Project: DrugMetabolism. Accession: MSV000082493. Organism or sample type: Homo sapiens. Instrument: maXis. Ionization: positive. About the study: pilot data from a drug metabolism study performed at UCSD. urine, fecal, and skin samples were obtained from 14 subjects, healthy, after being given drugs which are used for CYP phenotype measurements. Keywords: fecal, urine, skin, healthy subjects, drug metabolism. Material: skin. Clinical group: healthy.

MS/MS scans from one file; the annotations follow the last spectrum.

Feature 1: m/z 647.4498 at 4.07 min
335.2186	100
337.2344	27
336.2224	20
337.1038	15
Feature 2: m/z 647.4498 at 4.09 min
335.2189	100
336.2215	22
337.1050	14
337.2320	10	C18H34NaO4+
Feature 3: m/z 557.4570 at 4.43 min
557.4564	100	precursor
539.4460	15	C36H59O3+ loss of H2O
521.4368	10	C36H57O2+ loss of 2 H2O
540.4468	7
522.4417	5
175.1458	4	C13H19+
279.2313	3	C18H31O2+
317.2461	2	C21H33O2+
473.3592	2	C30H49O4+ loss of C6H12
415.3590	2	C28H47O2+
373.3093	2	C25H41O2+
303.2293	1	C20H31O2+
299.2354	1	C21H31O+
459.3424	1	C29H47O4+ loss of C7H14
331.2607	1	C22H35O2+
487.3762	1	C31H51O4+ loss of C5H10
541.4547	1
401.3382	1	C27H45O2+
187.1463	1	C14H19+
423.3207	1
313.2488	1	C22H33O+
265.2099	1
Feature 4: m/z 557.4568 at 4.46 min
557.4570	100	precursor
521.4356	13	C36H57O2+ loss of 2 H2O
539.4483	13	C36H59O3+ loss of H2O
540.4539	8
522.4391	6
303.2312	3	C20H31O2+
279.2325	2	C18H31O2+
133.0807	2
409.3115	2
523.4413	2
555.3289	2
89.0533	2
265.2124	2	C17H29O2+
161.1307	2	C12H17+
317.2463	2	C21H33O2+
201.1566	2
327.2639	2	C23H35O+
423.3228	2
555.4457	2
227.1962	2
487.3738	2	C31H51O4+ loss of C5H10
331.2672	2
Feature 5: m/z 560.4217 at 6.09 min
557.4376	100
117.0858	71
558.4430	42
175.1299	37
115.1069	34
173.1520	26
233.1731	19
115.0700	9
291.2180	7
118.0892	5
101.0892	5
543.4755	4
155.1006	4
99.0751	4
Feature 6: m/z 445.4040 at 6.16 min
427.3947	100	C30H51O+ loss of H2O
428.3955	42
95.0806	33
443.3322	30
137.1281	29
425.3795	28
445.3976	22	precursor
277.2487	22	C19H33O+
191.1767	20	C14H23+
233.2250	20	C17H29+
443.3809	18
426.3829	17
121.0999	17	C9H13+
195.1694	17
133.0989	16	C10H13+
149.1283	16
163.1448	15
235.2036	15	C16H27O+
99.0723	15
187.1427	14
81.0648	14
229.1985	14
Feature 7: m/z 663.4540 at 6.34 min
663.4547	100	precursor
607.3922	56	C38H56O4P+ loss of C4H8
551.3299	33	C34H48O4P+
495.2646	24	C30H40O4P+
608.3969	22
117.0863	18
175.1314	12
439.2030	12	C26H32O4P+
552.3348	11
233.1741	10
496.2692	10
108.0812	10
383.1422	7	C22H24O4P+
115.0714	6
327.0777	5
137.1029	5
166.1236	4
497.2746	4
553.3337	4
609.4074	3
99.0750	3
440.2113	3
Feature 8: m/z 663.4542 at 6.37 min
663.4538	100	precursor
607.3928	49	C38H56O4P+ loss of C4H8
551.3279	40	C34H48O4P+
495.2656	37	C30H40O4P+
608.3938	23
552.3300	16
439.2030	15	C26H32O4P+
496.2686	12
175.1299	9
117.0857	8
108.0811	6
609.3995	5
383.1392	5	C22H24O4P+
233.1719	4
327.0757	4
553.3351	4
251.0442	3
384.1469	3
115.0705	3
440.2111	2
Feature 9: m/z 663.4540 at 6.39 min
663.4539	100	precursor
607.3910	74	C38H56O4P+ loss of C4H8
551.3278	64	C34H48O4P+
495.2659	61	C30H40O4P+
608.3952	36
552.3310	31
439.2052	21	C26H32O4P+
496.2681	21
383.1398	14	C22H24O4P+
117.0855	10
175.1309	9
108.0810	8
553.3326	8
609.4001	7
327.0767	6
233.1711	6
440.2057	5
115.0698	5
137.1020	4
497.2719	4
Feature 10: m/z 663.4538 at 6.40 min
663.4551	100	precursor
607.3912	87	C38H56O4P+ loss of C4H8
495.2648	70	C30H40O4P+
551.3303	58	C34H48O4P+
608.3930	46
496.2680	27
552.3312	26
439.2014	24	C26H32O4P+
383.1401	12	C22H24O4P+
108.0806	9
175.1297	8
440.2061	8
327.0737	8	C18H16O4P+
117.0869	7
233.1722	6
609.3973	6
251.0431	5
497.2722	4
157.1202	4
115.1065	4
553.3348	4
Feature 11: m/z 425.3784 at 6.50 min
425.3775	100	precursor
407.3670	43	C30H47+ loss of H2O
205.1908	32
245.2248	29	C18H29+
217.1933	19	C16H25+
423.2501	14
180.9846	14
191.1768	13	C14H23+
271.2393	12	C20H31+
207.1720	11	C14H23O+
423.3619	11
203.1754	11
165.0869	11
237.0514	10
135.1131	10
231.2071	8
177.1616	7	C13H21+
189.1656	7
163.1482	7	C12H19+
408.3692	6
243.2120	6	C18H27+
215.1722	6

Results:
1 (647.4498): The ion is C36H64NaO8+. (p = 0.98)
2 (647.4498): The ion is C36H64NaO8+.
3 (557.4570): The ion is C36H61O4+.
4 (557.4568): The ion is C36H61O4+.
5 (560.4217): Not annotated.
6 (445.4040): The ion is C30H53O2+. (p = 0.91).
Ranked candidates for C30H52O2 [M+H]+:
- Dammarenediol II, CC(C)=CCCC(C)(O)C1CCC2(C)C1CCC1C3(C)CCC(O)C(C)(C)C3CCC12C: 11%
- arabidiol, CC(C)=CCCC(C)=CCCC(C)(O)C1CCC2C1(C)CCC1C(C)(C)C(O)CCC12C: 4%
- something else: 85%
7 (663.4540): Level 3: C42H63O4P | [M+H]+ | Tris(2,4-di-tert-butylphenyl)phosphate or isomer | CC(C)(C)c1ccc(OP(=O)(Oc2ccc(C(C)(C)C)cc2C(C)(C)C)Oc2ccc(C(C)(C)C)cc2C(C)(C)C)c(C(C)(C)C)c1
8 (663.4542): Neutral formula C42H63O4P ([M+H]+); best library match Tris(2,4-di-tert-butylphenyl)phosphate, SMILES CC(C)(C)c1ccc(OP(=O)(Oc2ccc(C(C)(C)C)cc2C(C)(C)C)Oc2ccc(C(C)(C)C)cc2C(C)(C)C)c(C(C)(C)C)c1.
9 (663.4540): Tris(2,4-di-tert-butylphenyl)phosphate, C42H63O4P, [M+H]+, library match (level 2). SMILES CC(C)(C)c1ccc(OP(=O)(Oc2ccc(C(C)(C)C)cc2C(C)(C)C)Oc2ccc(C(C)(C)C)cc2C(C)(C)C)c(C(C)(C)C)c1
10 (663.4538): [M+H]+ of Tris(2,4-di-tert-butylphenyl)phosphate (C42H63O4P); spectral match. CC(C)(C)c1ccc(OP(=O)(Oc2ccc(C(C)(C)C)cc2C(C)(C)C)Oc2ccc(C(C)(C)C)cc2C(C)(C)C)c(C(C)(C)C)c1
11 (425.3784): The ion is C30H49O+. Class: Prenol lipids.
